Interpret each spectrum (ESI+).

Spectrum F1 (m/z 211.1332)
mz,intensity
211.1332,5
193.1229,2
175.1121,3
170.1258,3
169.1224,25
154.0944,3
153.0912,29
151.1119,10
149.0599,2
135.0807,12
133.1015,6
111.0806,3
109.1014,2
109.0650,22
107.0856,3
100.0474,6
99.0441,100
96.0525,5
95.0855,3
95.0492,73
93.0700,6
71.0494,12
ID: Ion formula C12H19O3+; adduct and structure open. RT 2.3 min.

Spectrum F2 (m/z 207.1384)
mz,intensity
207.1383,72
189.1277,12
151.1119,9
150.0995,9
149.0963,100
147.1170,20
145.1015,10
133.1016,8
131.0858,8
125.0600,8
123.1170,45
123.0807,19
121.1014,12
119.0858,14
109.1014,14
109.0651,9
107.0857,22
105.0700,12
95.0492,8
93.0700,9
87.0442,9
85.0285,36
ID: Ion formula C13H19O2+; adduct and structure open. RT 2.3 min.

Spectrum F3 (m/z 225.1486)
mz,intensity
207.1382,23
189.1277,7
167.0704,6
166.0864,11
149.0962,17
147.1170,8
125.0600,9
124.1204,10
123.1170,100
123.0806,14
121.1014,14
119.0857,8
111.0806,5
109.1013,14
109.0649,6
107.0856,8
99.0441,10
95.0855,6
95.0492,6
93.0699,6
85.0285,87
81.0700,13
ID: Ion formula C13H21O3+; adduct and structure open. RT 2.3 min.

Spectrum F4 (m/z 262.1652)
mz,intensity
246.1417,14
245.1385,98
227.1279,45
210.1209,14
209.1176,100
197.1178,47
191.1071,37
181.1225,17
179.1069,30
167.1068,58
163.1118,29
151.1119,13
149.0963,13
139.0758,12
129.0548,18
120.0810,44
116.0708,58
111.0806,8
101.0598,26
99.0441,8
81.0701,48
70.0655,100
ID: Ion formula C12H24NO5+; adduct and structure open. RT 2.3 min.

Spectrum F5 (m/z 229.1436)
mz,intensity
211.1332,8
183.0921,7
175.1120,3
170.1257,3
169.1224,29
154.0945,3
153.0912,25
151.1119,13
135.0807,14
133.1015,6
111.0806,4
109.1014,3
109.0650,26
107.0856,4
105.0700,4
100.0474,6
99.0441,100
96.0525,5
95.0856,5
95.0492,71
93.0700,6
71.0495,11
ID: C12H21O4+; most likely C12H20O4 as [M+H]+. No structure assigned. RT 2.3 min.

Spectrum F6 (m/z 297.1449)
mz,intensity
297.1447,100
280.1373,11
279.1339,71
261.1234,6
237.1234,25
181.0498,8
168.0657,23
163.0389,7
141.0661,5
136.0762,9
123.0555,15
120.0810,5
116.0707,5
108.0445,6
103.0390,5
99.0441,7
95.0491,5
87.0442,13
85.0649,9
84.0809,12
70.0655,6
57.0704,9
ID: C14H21N2O5+; most likely C14H20N2O5 as [M+H]+. No structure assigned. RT 2.3 min.

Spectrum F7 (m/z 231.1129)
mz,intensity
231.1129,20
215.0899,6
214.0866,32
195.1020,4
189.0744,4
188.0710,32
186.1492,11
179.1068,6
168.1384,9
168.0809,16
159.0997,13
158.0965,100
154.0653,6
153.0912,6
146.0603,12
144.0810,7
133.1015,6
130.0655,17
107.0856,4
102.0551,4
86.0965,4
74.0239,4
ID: Level 3: C13H14N2O2 | [M+H]+ | Tetrahydroharman-3-carboxylic acid or isomer | CC1NC(C(=O)O)Cc2c1[nH]c1ccccc21. RT 2.3 min.

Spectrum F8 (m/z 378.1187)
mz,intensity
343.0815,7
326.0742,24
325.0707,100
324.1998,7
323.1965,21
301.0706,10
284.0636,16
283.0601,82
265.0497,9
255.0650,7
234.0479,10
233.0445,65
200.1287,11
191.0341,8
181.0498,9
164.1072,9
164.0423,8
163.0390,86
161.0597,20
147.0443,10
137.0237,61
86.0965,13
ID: C18H20NO8+; most likely C18H16O8 as [M+NH4]+. No structure assigned. RT 2.3 min.
Ranked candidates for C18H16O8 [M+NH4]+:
O=C(O)C1C(c2ccc(O)c(O)c2)C(C(=O)O)C1c1ccc(O)c(O)c1, p=0.06
O=C(O)CC(C(=Cc1ccc(O)c(O)c1)C(=O)O)c1ccc(O)c(O)c1 (in silico), p=0.05
other, p=0.89

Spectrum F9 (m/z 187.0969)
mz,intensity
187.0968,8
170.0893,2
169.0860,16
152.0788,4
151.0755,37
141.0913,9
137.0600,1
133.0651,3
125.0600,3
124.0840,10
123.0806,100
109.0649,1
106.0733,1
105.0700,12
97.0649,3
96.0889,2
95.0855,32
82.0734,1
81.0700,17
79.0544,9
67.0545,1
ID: Ion formula C9H15O4+; adduct and structure open. RT 2.2 min.

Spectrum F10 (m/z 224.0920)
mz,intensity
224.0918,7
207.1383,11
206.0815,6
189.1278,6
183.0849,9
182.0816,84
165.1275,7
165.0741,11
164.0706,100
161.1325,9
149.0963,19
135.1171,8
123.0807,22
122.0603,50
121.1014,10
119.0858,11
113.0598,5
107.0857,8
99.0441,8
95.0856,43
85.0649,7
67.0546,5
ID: Ion formula C11H14NO4+; adduct and structure open. RT 2.4 min.

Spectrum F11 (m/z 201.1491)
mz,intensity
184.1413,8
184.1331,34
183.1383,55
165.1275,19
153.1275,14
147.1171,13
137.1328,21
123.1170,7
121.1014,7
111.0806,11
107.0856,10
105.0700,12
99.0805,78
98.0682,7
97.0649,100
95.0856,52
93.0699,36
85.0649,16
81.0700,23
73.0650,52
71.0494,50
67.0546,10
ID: Ion formula C11H21O3+; adduct and structure open. RT 2.3 min.

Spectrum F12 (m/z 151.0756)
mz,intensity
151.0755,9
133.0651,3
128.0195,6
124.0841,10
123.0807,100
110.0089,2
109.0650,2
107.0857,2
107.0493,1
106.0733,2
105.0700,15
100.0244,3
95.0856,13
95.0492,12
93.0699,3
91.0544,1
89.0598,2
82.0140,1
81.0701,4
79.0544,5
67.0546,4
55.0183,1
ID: Ion formula C9H11O2+; adduct and structure open. RT 2.2 min.
Ranked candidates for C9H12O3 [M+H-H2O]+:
4-(cyclopenten-1-yl)-4-oxobutanoic acid, O=C(O)CCC(=O)C1=CCCC1, p=0.12
3-(4-oxocyclohex-2-en-1-yl)propanoic acid, O=C(O)CCC1C=CC(=O)CC1, p=0.08
other, p=0.80

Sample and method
Organism: Homo sapiens
Mass spectrometer: Q Exactive
Study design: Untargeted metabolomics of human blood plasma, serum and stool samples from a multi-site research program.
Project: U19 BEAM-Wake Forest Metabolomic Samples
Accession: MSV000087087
